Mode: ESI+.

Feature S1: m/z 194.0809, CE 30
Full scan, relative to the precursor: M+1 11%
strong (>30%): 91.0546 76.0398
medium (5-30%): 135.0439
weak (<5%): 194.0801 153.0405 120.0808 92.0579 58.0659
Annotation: Composition C10H12NO3+; not identified further. (p = 1.00). Retention time: 8.4 min.
Fragment ions: 194.0801 C10H12NO3+ (precursor); 135.0439 C8H7O2+ (C2H5NO lost); 91.0546 C7H7+; 76.0398 C2H6NO2+

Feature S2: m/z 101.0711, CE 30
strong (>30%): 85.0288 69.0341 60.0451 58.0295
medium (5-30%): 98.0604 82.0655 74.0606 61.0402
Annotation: Composition C4H9N2O+; not identified further. (p = 0.99). Retention time: 8.4 min.
Fragment ions: 74.0606 C3H8NO+ (HCN lost); 60.0451 C2H6NO+ (C2H3N lost); 58.0295 C2H4NO+ (C2H5N lost)

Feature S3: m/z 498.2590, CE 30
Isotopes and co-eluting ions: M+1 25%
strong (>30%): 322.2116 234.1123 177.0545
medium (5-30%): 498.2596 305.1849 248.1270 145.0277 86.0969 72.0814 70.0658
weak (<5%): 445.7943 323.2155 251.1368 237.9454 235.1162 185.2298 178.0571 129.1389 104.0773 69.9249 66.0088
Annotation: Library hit: Di-feruloyl-spermidine; C27H35N3O6; [M+H]+; COc1cc(C=CC(=O)NCCCCNCCCNC(=O)C=Cc2ccc(O)c(OC)c2)ccc1O. Isomers are not excluded. Retention time: 8.4 min.
Fragment ions: 498.2596 C27H36N3O6+ (precursor); 234.1123 C13H16NO3+; 177.0545 C10H9O3+ feruloyl acylium

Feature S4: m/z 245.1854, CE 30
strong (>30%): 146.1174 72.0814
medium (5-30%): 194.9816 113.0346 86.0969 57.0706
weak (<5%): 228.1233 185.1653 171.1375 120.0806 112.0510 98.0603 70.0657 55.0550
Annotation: Ion C12H25N2O3+, likely [M+H]+ of C12H24N2O3; structure open. Class: Carboxylic acids and derivatives. (p = 0.96). Retention time: 8.4 min.
Fragment ions: 146.1174 C7H16NO2+ (C5H9NO lost); 113.0346 C4H5N2O2+; 86.0969 C5H12N+; 72.0814 C4H10N+; 57.0706 C4H9+; 55.0550 C4H7+

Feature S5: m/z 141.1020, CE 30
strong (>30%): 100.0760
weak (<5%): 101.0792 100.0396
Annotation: Composition C7H13N2O+; not identified further. (p = 1.00). Retention time: 8.4 min.
Fragment ions: 100.0760 C5H10NO+ (C2H3N lost)

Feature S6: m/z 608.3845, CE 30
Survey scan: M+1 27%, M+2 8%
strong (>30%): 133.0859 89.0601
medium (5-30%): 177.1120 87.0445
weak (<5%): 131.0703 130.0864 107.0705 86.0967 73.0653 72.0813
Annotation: Tentative: HO-PEG13-OH (C26H54O14, [M+NH4]+), OCCOCCOCCOCCOCCOCCOCCOCCOCCOCCOCCOCCOCCO, or a close isomer. Retention time: 8.5 min.
Fragment ions: 177.1120 C8H17O4+; 133.0859 C6H13O3+; 89.0601 C4H9O2+; 87.0445 C4H7O2+; 73.0653 C4H9O+

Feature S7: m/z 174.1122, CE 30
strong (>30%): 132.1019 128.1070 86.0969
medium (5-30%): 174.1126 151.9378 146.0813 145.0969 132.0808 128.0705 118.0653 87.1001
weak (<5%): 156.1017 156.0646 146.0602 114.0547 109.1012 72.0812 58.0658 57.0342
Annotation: Ion C8H16NO3+, likely [M+H]+ of C8H15NO3; structure open. Class: Carboxylic acids and derivatives. (p = 0.95). Retention time: 8.5 min.
Candidates for C8H15NO3 [M+H]+, with the chance of each: N-acetyl-l-leucine, CC(=O)NC(CC(C)C)C(=O)O 36%; N-Acetyl-allo-isoleucine, CCC(C)C(NC(C)=O)C(=O)O 6%; N-acetyl-d-norleucine, CCCCC(NC(C)=O)C(=O)O 6%; not listed 52%
Fragment ions: 174.1126 C8H16NO3+ (precursor); 146.0813 C6H12NO3+ (C2H4 lost); 132.1019 C6H14NO2+ (C2H2O lost); 128.1070 C7H14NO+ (CH2O2 lost); 128.0705 C6H10NO2+ (C2H6O lost); 114.0547 C5H8NO2+ (C3H8O lost); 86.0969 C5H12N+ (C3H4O3 lost)

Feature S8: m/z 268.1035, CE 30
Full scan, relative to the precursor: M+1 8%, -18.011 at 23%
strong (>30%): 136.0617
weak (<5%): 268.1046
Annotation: Ion formula probably C10H14N5O4+. (p = 0.90). Retention time: 8.6 min.
Candidates for C10H13N5O4 [M+H]+, with the chance of each: Adenosine, Nc1ncnc2c1ncn2C1OC(CO)C(O)C1O 5%; 2-(hydroxymethyl)-5-(2-imino-1H-purin-9-yl)oxolane-3,4-diol, N=c1nc2c(c[nH]1)ncn2C1OC(CO)C(O)C1O 5%; not listed 90%
Fragment ions: 268.1046 C10H14N5O4+ (precursor); 136.0617 C5H6N5+

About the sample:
Source: Mus musculus
MS platform: Thermo Q Exactive Orbitrap
Time: day 21 after surgery
Material: kidney
Treatment: sham surgery
Method: positive mode
Strain: C57BL/6
Project: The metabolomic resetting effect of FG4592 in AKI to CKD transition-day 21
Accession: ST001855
